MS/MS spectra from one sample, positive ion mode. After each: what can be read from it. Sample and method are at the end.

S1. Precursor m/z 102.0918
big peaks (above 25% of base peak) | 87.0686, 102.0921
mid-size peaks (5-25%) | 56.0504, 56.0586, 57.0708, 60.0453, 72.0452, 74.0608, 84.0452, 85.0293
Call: Composition C5H12NO+; not identified further. Elutes at 0.1 min.
Peak formulas, by exact mass: m/z 56.0504 C3H6N+ | m/z 57.0708 C4H9+ | m/z 60.0453 C2H6NO+ | m/z 72.0452 C3H6NO+ | m/z 74.0608 C3H8NO+ | m/z 102.0921 C5H12NO+ (precursor)

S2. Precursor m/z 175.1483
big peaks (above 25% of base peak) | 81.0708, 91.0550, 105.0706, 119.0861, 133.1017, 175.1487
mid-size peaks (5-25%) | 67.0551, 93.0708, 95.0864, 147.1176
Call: Composition C13H19+; not identified further. Elutes at 0.1 min.
Peak formulas, by exact mass: m/z 67.0551 C5H7+ | m/z 81.0708 C6H9+ | m/z 91.0550 C7H7+ | m/z 93.0708 C7H9+ | m/z 95.0864 C7H11+ | m/z 105.0706 C8H9+ | m/z 119.0861 C9H11+ | m/z 133.1017 C10H13+ | m/z 147.1176 C11H15+ | m/z 175.1487 C13H19+ (precursor)

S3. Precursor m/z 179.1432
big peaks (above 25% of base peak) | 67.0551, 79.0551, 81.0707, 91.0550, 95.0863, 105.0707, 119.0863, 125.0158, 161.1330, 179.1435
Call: Composition C12H19O+; not identified further. Elutes at 0.1 min.
Peak formulas, by exact mass: m/z 67.0551 C5H7+ | m/z 79.0551 C6H7+ | m/z 81.0707 C6H9+ | m/z 91.0550 C7H7+ | m/z 95.0863 C7H11+ | m/z 105.0707 C8H9+ | m/z 119.0863 C9H11+ | m/z 161.1330 C12H17+ | m/z 179.1435 C12H19O+ (precursor)

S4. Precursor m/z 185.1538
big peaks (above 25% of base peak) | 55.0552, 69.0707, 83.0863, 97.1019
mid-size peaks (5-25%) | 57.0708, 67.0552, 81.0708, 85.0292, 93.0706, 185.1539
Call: C11H21O2+; most likely C11H20O2 as [M+H]+. No structure assigned. Elutes at 0.1 min.
Peak formulas, by exact mass: m/z 55.0552 C4H7+ | m/z 57.0708 C4H9+ | m/z 67.0552 C5H7+ | m/z 69.0707 C5H9+ | m/z 81.0708 C6H9+ | m/z 83.0863 C6H11+ | m/z 85.0292 C4H5O2+ | m/z 93.0706 C7H9+ | m/z 97.1019 C7H13+ | m/z 185.1539 C11H21O2+ (precursor)

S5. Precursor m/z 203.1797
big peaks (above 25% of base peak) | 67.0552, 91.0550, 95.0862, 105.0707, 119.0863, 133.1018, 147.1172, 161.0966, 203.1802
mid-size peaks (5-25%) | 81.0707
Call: Composition C15H23+; not identified further. Elutes at 0.1 min.
Peak formulas, by exact mass: m/z 67.0552 C5H7+ | m/z 81.0707 C6H9+ | m/z 91.0550 C7H7+ | m/z 95.0862 C7H11+ | m/z 105.0707 C8H9+ | m/z 119.0863 C9H11+ | m/z 133.1018 C10H13+ | m/z 147.1172 C11H15+ | m/z 203.1802 C15H23+ (precursor)

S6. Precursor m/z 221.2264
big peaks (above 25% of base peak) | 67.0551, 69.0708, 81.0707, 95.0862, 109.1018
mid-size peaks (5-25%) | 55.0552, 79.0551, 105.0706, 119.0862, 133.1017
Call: Composition C16H29+; not identified further. Elutes at 0.1 min.
Peak formulas, by exact mass: m/z 55.0552 C4H7+ | m/z 67.0551 C5H7+ | m/z 69.0708 C5H9+ | m/z 79.0551 C6H7+ | m/z 81.0707 C6H9+ | m/z 95.0862 C7H11+ | m/z 109.1018 C8H13+

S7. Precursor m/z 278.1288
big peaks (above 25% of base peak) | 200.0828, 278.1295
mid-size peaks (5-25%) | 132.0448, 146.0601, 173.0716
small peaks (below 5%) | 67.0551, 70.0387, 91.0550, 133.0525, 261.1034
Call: [M+H]+ of C17H15N3O: Coelenteramine, Nc1ncc(-c2ccc(O)cc2)nc1Cc1ccccc1, or an isomer much like it. Likely class: Phenols. Elutes at 0.1 min.
Structure candidates for C17H15N3O [M+H]+, most likely first: 0.48 Coelenteramine, Nc1ncc(-c2ccc(O)cc2)nc1Cc1ccccc1 | 0.52 none of these
Peak formulas, by exact mass: m/z 67.0551 C5H7+ | m/z 91.0550 C7H7+ | m/z 132.0448 C8H6NO+ | m/z 133.0525 C8H7NO+• | m/z 146.0601 C9H8NO+ | m/z 173.0716 C10H9N2O+ | m/z 200.0828 C11H10N3O+ | m/z 261.1034 C17H13N2O+ | m/z 278.1295 C17H16N3O+ (precursor)

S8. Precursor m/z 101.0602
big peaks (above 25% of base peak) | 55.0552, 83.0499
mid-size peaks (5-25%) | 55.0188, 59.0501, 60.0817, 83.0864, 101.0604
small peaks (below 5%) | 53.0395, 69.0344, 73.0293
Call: C5H9O2+; most likely C5H8O2 as [M+H]+. No structure assigned. Elutes at 0.2 min.
Structure candidates for C5H8O2 [M+H]+, most likely first: 0.48 5-valerolactone, O=C1CCCCO1 | 0.09 pent-2-enoic acid, CCC=CC(=O)O | 0.05 4-ethyloxetan-2-one, CCC1CC(=O)O1 | 0.38 none of these
Peak formulas, by exact mass: m/z 55.0188 C3H3O+ | m/z 55.0552 C4H7+ | m/z 59.0501 C3H7O+ | m/z 73.0293 C3H5O2+ | m/z 83.0499 C5H7O+ | m/z 101.0604 C5H9O2+ (precursor)

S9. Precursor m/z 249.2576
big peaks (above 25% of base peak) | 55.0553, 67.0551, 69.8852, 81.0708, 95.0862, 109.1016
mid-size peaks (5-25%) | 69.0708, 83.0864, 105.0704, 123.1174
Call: Composition C18H33+; not identified further. Elutes at 0.2 min.
Peak formulas, by exact mass: m/z 55.0553 C4H7+ | m/z 67.0551 C5H7+ | m/z 69.0708 C5H9+ | m/z 81.0708 C6H9+ | m/z 83.0864 C6H11+ | m/z 95.0862 C7H11+ | m/z 109.1016 C8H13+ | m/z 123.1174 C9H15+

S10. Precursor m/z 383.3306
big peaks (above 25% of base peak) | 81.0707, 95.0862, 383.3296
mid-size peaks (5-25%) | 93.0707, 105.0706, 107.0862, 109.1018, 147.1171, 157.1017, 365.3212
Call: Unassigned. Elutes at 0.2 min.

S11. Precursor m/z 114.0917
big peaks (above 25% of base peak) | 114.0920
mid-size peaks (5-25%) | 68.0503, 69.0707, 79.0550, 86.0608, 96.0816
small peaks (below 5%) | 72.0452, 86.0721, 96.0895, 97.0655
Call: Composition C6H12NO+; not identified further. Elutes at 0.2 min.
Peak formulas, by exact mass: m/z 68.0503 C4H6N+ | m/z 69.0707 C5H9+ | m/z 72.0452 C3H6NO+ | m/z 79.0550 C6H7+ | m/z 86.0608 C4H8NO+ | m/z 96.0816 C6H10N+ | m/z 97.0655 C6H9O+ | m/z 114.0920 C6H12NO+ (precursor)

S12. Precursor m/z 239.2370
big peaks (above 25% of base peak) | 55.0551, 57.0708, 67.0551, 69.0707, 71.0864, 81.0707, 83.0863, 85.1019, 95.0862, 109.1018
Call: Composition C16H31O+; not identified further. Likely class: Fatty Acyls. Elutes at 0.2 min.
Peak formulas, by exact mass: m/z 55.0551 C4H7+ | m/z 57.0708 C4H9+ | m/z 67.0551 C5H7+ | m/z 69.0707 C5H9+ | m/z 71.0864 C5H11+ | m/z 81.0707 C6H9+ | m/z 83.0863 C6H11+ | m/z 85.1019 C6H13+ | m/z 95.0862 C7H11+ | m/z 109.1018 C8H13+

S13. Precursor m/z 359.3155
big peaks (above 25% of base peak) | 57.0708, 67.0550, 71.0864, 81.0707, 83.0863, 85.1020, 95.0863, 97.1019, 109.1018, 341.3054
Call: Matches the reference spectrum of MG 18:0: C21H42O4, ion [M+H]+. Compound class: monoacylglycerol. Elutes at 0.2 min.
Peak formulas, by exact mass: m/z 57.0708 C4H9+ | m/z 67.0550 C5H7+ | m/z 71.0864 C5H11+ | m/z 81.0707 C6H9+ | m/z 83.0863 C6H11+ | m/z 85.1020 C6H13+ | m/z 95.0863 C7H11+ | m/z 97.1019 C7H13+ | m/z 109.1018 C8H13+ | m/z 341.3054 C21H41O3+

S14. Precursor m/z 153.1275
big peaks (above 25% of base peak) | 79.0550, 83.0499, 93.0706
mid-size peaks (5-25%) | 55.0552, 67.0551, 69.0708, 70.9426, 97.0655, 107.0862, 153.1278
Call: Composition C10H17O+; not identified further. Elutes at 0.2 min.
Peak formulas, by exact mass: m/z 55.0552 C4H7+ | m/z 67.0551 C5H7+ | m/z 69.0708 C5H9+ | m/z 79.0550 C6H7+ | m/z 83.0499 C5H7O+ | m/z 93.0706 C7H9+ | m/z 97.0655 C6H9O+ | m/z 107.0862 C8H11+ | m/z 153.1278 C10H17O+ (precursor)

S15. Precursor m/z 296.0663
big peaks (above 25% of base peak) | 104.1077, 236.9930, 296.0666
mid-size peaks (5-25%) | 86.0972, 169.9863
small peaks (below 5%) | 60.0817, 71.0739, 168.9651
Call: Best structure, with high confidence: Glycero-3-phosphocholine, C[N+](C)(C)CCOP(=O)([O-])OCC(O)CO (C8H20NO6P, [M+K]+). Elutes at 0.3 min.
Structure candidates for C8H20NO6P [M+K]+, most likely first: 0.95 Glycero-3-phosphocholine, C[N+](C)(C)CCOP(=O)([O-])OCC(O)CO | 0.05 none of these
Peak formulas, by exact mass: m/z 86.0972 C5H12N+ | m/z 104.1077 C5H14NO+ choline | m/z 236.9930 C5H11KO6P+ from *CCOP(=O)([O-])OCC(O)CO | m/z 296.0666 C8H20KNO6P+ (precursor)

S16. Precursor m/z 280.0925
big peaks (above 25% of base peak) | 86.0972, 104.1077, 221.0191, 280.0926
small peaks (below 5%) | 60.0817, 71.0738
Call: [M+Na]+ of Glycero-3-phosphocholine (C8H20NO6P); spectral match. C[N+](C)(C)CCOP(=O)([O-])OCC(O)CO Regioisomers cannot be ruled out by MS2. Compound class: Glycerophospholipids. Elutes at 0.3 min.
Peak formulas, by exact mass: m/z 60.0817 C3H10N+ protonated trimethylamine | m/z 86.0972 C5H12N+ | m/z 104.1077 C5H14NO+ choline | m/z 221.0191 C5H11NaO6P+ from *CCOP(=O)([O-])OCC(O)CO | m/z 280.0926 C8H20NNaO6P+ (precursor)

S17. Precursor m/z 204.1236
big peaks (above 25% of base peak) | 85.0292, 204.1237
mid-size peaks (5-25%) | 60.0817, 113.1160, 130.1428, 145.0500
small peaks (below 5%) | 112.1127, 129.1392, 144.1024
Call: Composition C9H18NO4+; not identified further. Likely class: Carboxylic acids and derivatives. Elutes at 0.3 min.
Peak formulas, by exact mass: m/z 60.0817 C3H10N+ | m/z 85.0292 C4H5O2+ | m/z 145.0500 C6H9O4+ | m/z 204.1237 C9H18NO4+ (precursor)

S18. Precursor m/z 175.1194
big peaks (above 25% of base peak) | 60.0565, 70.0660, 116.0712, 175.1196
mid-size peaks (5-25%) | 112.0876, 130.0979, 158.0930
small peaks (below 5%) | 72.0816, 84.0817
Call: C6H14N4O2, seen as [M+H]+. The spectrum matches Arginine, N=C(N)NCCCC(N)C(=O)O (MSI level 2). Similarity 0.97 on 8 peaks. Elutes at 0.3 min.
Peak formulas, by exact mass: m/z 70.0660 C4H8N+ | m/z 72.0816 C4H10N+ | m/z 112.0876 C5H10N3+ | m/z 116.0712 C5H10NO2+ from *CCCC(N)C(=O)O | m/z 130.0979 C5H12N3O+ | m/z 158.0930 C6H12N3O2+ | m/z 175.1196 C6H15N4O2+ (precursor)

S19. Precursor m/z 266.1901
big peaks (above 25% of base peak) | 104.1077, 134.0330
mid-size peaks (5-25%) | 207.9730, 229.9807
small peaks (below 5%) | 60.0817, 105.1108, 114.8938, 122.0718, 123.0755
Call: Not annotated. Elutes at 0.3 min.

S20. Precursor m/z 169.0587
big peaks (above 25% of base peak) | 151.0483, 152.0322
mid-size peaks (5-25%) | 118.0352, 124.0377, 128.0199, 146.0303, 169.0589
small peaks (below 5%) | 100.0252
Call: Best structure, with high confidence: Glutamine, NC(=O)CCC(N)C(=O)O (C5H10N2O3, [M+Na]+). Likely class: Carboxylic acids and derivatives. Elutes at 0.3 min.
Structure candidates for C5H10N2O3 [M+Na]+, most likely first: 0.92 Glutamine, NC(=O)CCC(N)C(=O)O | 0.08 none of these
Peak formulas, by exact mass: m/z 124.0377 C4H7NNaO2+ | m/z 151.0483 C5H8N2NaO2+ | m/z 152.0322 C5H7NNaO3+ | m/z 169.0589 C5H10N2NaO3+ (precursor)

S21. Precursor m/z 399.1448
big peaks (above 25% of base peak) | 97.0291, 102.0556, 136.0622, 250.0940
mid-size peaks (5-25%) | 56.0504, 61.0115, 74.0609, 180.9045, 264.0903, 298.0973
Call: [M]+, C15H23N6O5S, NC(CC[S+](C)CC1OC(n2cnc3c(N)ncnc32)C(O)C1O)C(=O)O, S-adenosyl-L-methionine [level 2] No standard was run, so an isomer is possible. Belongs to Nucleosides, nucleotides, and analogues > 5-deoxyribonucleosides. Elutes at 0.3 min.
Peak formulas, by exact mass: m/z 56.0504 C3H6N+ | m/z 61.0115 C2H5S+ | m/z 74.0609 C3H8NO+ | m/z 97.0291 C5H5O2+ | m/z 102.0556 C4H8NO2+ from *CCC(N)C(=O)O | m/z 250.0940 C10H12N5O3+ from *CC1OC(n2cnc3c(N)ncnc32)C(O)C1O | m/z 298.0973 C11H16N5O3S+

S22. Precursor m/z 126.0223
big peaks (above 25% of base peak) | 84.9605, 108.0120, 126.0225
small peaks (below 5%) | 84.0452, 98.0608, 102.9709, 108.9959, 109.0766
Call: Best structure, with high confidence: Taurine, NCCS(=O)(=O)O (C2H7NO3S, [M+H]+). Elutes at 0.3 min.
Structure candidates for C2H7NO3S [M+H]+, most likely first: 0.97 Taurine, NCCS(=O)(=O)O | 0.03 none of these
Peak formulas, by exact mass: m/z 108.0120 C2H6NO2S+ | m/z 126.0225 C2H8NO3S+ (precursor)

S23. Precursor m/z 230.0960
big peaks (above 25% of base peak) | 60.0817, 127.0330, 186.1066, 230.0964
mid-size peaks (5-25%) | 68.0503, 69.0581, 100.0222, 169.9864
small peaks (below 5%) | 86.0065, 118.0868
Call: [M+H]+, C9H15N3O2S, C[N+](C)(C)C(Cc1c[nH]c(=S)[nH]1)C(=O)[O-], Ergothioneine [level 2]. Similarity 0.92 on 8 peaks. Elutes at 0.3 min.
Peak formulas, by exact mass: m/z 60.0817 C3H10N+ protonated trimethylamine | m/z 68.0503 C4H6N+ | m/z 86.0065 C3H4NS+ | m/z 100.0222 C4H6NS+ | m/z 127.0330 C5H7N2S+ | m/z 186.1066 C8H16N3S+ | m/z 230.0964 C9H16N3O2S+ (precursor)

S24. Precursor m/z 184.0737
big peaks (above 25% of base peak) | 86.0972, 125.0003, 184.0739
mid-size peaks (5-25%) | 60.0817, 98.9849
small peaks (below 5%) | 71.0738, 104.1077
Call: C5H15NO4P, seen as [M]+. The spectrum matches Phosphocholine, C[N+](C)(C)CCOP(=O)(O)O (MSI level 2). Compound class: Organic nitrogen compounds > Organonitrogen compounds. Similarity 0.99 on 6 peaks. Elutes at 0.3 min.
Peak formulas, by exact mass: m/z 60.0817 C3H10N+ protonated trimethylamine | m/z 86.0972 C5H12N+ | m/z 98.9849 H4O4P+ | m/z 104.1077 C5H14NO+ choline | m/z 125.0003 C2H6O4P+ | m/z 184.0739 C5H15NO4P+ (precursor)

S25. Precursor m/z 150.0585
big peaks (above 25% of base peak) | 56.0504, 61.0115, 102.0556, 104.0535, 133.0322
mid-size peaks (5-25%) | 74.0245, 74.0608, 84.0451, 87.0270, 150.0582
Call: Level 2: Methionine | C5H11NO2S | [M+H]+ | S(C)CCC(N)C(=O)O No standard was run, so an isomer is possible. (Organic acids and derivatives / Carboxylic acids and derivatives). Elutes at 0.3 min.
Peak formulas, by exact mass: m/z 56.0504 C3H6N+ | m/z 61.0115 C2H5S+ | m/z 74.0245 C2H4NO2+ | m/z 74.0608 C3H8NO+ | m/z 84.0451 C4H6NO+ | m/z 87.0270 C4H7S+ | m/z 102.0556 C4H8NO2+ | m/z 104.0535 C4H10NS+ | m/z 133.0322 C5H9O2S+ | m/z 150.0582 C5H12NO2S+ (precursor)

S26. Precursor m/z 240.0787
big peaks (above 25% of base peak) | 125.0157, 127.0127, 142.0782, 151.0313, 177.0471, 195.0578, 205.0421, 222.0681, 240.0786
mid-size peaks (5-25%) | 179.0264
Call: Composition C12H15ClNO2+; not identified further. Likely class: Benzene and substituted derivatives. Elutes at 0.4 min.
Peak formulas, by exact mass: m/z 125.0157 C7H6Cl+ | m/z 142.0782 C11H10+• | m/z 151.0313 C9H8Cl+ | m/z 177.0471 C11H10Cl+ | m/z 179.0264 C10H8ClO+ | m/z 195.0578 C11H12ClO+ | m/z 205.0421 C12H10ClO+ | m/z 240.0786 C12H15ClNO2+ (precursor)

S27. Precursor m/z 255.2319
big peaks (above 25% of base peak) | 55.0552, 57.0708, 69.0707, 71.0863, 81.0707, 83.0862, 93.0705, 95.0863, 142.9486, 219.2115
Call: Composition C16H31O2+; not identified further. Likely class: Fatty Acyls. Elutes at 0.4 min.
Peak formulas, by exact mass: m/z 55.0552 C4H7+ | m/z 57.0708 C4H9+ | m/z 69.0707 C5H9+ | m/z 71.0863 C5H11+ | m/z 81.0707 C6H9+ | m/z 83.0862 C6H11+ | m/z 93.0705 C7H9+ | m/z 95.0863 C7H11+ | m/z 219.2115 C16H27+

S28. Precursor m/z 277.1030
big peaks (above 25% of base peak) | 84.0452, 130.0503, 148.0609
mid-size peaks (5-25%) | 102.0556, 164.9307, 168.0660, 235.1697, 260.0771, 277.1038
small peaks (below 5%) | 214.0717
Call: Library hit: .gamma.-Glutamyl-L-glutamic Acid; C10H16N2O7; [M+H]+; O=C(O)C(CCC(=O)O)NC(=O)CCC(N)C(=O)O. Regioisomers cannot be ruled out by MS2. Elutes at 0.4 min.
Peak formulas, by exact mass: m/z 84.0452 C4H6NO+ | m/z 102.0556 C4H8NO2+ from *CCC(N)C(=O)O | m/z 130.0503 C5H8NO3+ from *C(=O)CCC(N)C(=O)O | m/z 148.0609 C5H10NO4+ from *NC(CCC(=O)O)C(=O)O | m/z 168.0660 C8H10NO3+ | m/z 214.0717 C9H12NO5+ | m/z 260.0771 C10H14NO7+ | m/z 277.1038 C10H17N2O7+ (precursor)

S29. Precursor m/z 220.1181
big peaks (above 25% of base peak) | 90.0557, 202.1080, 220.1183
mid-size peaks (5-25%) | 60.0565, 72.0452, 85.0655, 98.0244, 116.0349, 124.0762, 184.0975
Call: Putatively pantothenic acid (C9H17NO5, [M+H]+): CC(C)(CO)C(O)C(=O)NCCC(=O)O No standard was run, so an isomer is possible. Belongs to Organic oxygen compounds > Organooxygen compounds. Elutes at 0.4 min.
Peak formulas, by exact mass: m/z 72.0452 C3H6NO+ | m/z 85.0655 C5H9O+ | m/z 90.0557 C3H8NO2+ | m/z 98.0244 C4H4NO2+ | m/z 116.0349 C4H6NO3+ from *C(=O)NCCC(=O)O | m/z 124.0762 C7H10NO+ | m/z 184.0975 C9H14NO3+ | m/z 202.1080 C9H16NO4+ | m/z 220.1183 C9H18NO5+ (precursor)

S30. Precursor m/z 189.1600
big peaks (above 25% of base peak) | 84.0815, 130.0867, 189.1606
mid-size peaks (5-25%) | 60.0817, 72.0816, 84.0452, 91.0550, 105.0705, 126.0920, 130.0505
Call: Composition C9H21N2O2+; not identified further. Likely class: Carboxylic acids and derivatives. Elutes at 0.4 min.
Peak formulas, by exact mass: m/z 60.0817 C3H10N+ | m/z 72.0816 C4H10N+ | m/z 84.0452 C4H6NO+ | m/z 84.0815 C5H10N+ | m/z 91.0550 C7H7+ | m/z 126.0920 C7H12NO+ | m/z 130.0867 C6H12NO2+ | m/z 189.1606 C9H21N2O2+ (precursor)

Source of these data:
Organism or sample type: Mus musculus
MS platform: Q Exactive Plus
Study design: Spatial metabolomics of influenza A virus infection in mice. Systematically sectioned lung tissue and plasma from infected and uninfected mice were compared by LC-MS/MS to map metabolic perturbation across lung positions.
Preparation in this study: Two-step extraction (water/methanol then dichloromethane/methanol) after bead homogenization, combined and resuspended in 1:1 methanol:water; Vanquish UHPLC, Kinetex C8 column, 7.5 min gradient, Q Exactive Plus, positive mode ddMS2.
Sample metadata: treatment: influenza A virus infection; health: influenza; method: C8 reverse phase, positive polarity, ddMS2, Q Exactive Plus; extract: methanol-water then dichloromethane-methanol; latitude and longitude as deposited: 35.19 N, 97.44 W; material: lung tissue
Title: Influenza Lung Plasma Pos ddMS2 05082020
